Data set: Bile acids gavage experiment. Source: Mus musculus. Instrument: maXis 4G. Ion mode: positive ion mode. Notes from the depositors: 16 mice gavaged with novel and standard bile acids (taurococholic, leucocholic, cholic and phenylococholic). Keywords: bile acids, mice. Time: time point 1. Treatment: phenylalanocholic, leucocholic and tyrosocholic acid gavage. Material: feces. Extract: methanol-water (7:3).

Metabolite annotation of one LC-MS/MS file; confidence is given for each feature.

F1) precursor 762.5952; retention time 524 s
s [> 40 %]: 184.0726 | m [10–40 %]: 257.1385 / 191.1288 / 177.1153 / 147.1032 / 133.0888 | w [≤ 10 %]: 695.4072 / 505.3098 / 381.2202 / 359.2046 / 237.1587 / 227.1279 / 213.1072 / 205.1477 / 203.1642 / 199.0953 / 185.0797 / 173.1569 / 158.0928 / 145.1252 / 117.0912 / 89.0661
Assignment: PC 34:0, C42H84NO8P, [M+H]+; phosphatidylcholine by its class-specific fragments.
Assigned peaks: 117.0912 = C6H13O2+ | 177.1153 = C11H15NO+• | 184.0726 = C5H15NO4P+ | 185.0797 = C9H13O4+ | 191.1288 = C9H19O4+ | 199.0953 = C10H15O4+ | 203.1642 = C11H23O3+ | 227.1279 = C12H19O4+ | 257.1385 = C13H21O5+

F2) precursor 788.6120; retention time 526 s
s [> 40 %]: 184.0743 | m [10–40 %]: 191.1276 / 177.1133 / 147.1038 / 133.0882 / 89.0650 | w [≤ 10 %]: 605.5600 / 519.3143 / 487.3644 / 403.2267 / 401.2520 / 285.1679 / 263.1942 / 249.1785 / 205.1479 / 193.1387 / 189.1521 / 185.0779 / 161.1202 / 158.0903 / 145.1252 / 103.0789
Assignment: Level 3: PC 36:1 | C44H86NO8P | [M+H]+.
Assigned peaks: 147.1038 = C10H13N+• | 184.0743 = C5H15NO4P+ | 191.1276 = C9H19O4+ | 285.1679 = C15H25O5+ | 605.5600 = C36H78O4P+

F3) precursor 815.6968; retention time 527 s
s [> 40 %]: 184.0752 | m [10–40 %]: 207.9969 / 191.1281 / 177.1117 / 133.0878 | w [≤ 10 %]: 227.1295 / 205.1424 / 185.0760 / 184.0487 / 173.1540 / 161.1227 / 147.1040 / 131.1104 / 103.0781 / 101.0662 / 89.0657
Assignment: Fragments are those of a sphingomyelin. Mass fits SM 42:1;O2, C47H95N2O6P, as [M+H]+.
Assigned peaks: 173.1540 = C10H21O2+ | 184.0752 = C12H10NO+

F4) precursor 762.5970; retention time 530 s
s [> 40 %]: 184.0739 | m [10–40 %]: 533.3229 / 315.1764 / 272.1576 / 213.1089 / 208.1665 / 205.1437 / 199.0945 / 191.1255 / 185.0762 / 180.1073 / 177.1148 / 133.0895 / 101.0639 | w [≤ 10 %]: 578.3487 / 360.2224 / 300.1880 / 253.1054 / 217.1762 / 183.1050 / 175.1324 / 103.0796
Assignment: phosphatidylcholine; PC 34:0; C42H84NO8P; [M+H]+.
Assigned peaks: 133.0895 = C9H11N+• | 175.1324 = C9H19O3+ | 184.0739 = C5H15NO4P+ | 205.1437 = C10H21O4+

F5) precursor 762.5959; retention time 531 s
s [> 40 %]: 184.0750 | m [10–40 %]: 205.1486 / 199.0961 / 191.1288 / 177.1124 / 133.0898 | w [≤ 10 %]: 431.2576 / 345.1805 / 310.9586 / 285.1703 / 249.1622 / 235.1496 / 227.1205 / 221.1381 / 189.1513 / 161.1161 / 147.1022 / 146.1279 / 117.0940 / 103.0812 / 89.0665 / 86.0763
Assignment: phosphatidylcholine; PC 34:0; C42H84NO8P; [M+H]+.
Assigned peaks: 133.0898 = C9H11N+• | 147.1022 = C7H15O3+ | 191.1288 = C9H19O4+ | 199.0961 = C10H15O4+ | 235.1496 = C18H19+ | 249.1622 = C12H26O3P+ | 285.1703 = C15H25O5+ | 345.1805 = C17H30O5P+

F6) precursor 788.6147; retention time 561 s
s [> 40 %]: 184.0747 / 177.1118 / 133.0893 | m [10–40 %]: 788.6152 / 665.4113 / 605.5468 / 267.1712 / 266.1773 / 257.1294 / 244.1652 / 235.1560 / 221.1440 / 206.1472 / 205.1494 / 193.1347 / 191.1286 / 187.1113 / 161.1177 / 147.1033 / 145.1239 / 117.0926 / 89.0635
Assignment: [M+H]+ of PC 36:1, C44H86NO8P (rule-based lipid annotation). Only the total of carbons and double bonds is known.
Assigned peaks: 133.0893 = C9H11N+• | 147.1033 = C10H13N+• | 161.1177 = C8H17O3+ | 187.1113 = C13H15O+ | 191.1286 = C9H19O4+ | 235.1560 = C11H23O5+ | 257.1294 = C13H22O3P+ | 266.1773 = C15H24NO3+ | 267.1712 = C12H28O4P+ | 788.6152 = C44H87NO8P+ precursor

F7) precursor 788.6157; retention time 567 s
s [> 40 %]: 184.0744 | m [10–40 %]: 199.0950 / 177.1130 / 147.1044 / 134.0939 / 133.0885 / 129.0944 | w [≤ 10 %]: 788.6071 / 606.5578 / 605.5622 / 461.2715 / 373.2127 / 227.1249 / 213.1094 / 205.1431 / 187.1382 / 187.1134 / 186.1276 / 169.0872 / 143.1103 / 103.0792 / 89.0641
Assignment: [M+H]+ of PC 36:1, C44H86NO8P (rule-based lipid annotation).
Assigned peaks: 147.1044 = C10H13N+• | 169.0872 = C9H13O3+ | 184.0744 = C5H15NO4P+ | 186.1276 = C13H16N+ | 187.1134 = C13H15O+ | 205.1431 = C10H21O4+ | 373.2127 = C19H34O5P+

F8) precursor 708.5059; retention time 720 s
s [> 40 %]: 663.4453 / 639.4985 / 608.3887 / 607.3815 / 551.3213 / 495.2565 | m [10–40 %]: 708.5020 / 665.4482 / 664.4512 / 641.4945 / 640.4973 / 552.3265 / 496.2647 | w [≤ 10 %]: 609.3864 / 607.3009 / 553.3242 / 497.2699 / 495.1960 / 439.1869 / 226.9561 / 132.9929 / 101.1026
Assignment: Unassigned.

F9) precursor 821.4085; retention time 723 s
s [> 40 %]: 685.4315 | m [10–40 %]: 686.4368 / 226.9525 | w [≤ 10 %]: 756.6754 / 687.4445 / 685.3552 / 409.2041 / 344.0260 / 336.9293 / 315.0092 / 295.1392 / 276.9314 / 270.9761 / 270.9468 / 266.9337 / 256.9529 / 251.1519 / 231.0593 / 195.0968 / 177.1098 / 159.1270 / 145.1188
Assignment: No annotation.

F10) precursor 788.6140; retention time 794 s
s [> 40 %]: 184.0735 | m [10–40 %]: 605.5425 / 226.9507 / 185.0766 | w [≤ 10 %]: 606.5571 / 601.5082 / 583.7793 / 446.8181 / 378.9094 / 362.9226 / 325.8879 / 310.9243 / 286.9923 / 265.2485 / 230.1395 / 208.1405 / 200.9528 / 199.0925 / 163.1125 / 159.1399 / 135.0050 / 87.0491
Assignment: PC 36:1, C44H86NO8P, [M+H]+; phosphatidylcholine by its class-specific fragments. Only the total of carbons and double bonds is known.
Assigned peaks: 163.1125 = C11H15O+ | 184.0735 = C5H15NO4P+ | 230.1395 = C11H20NO4+
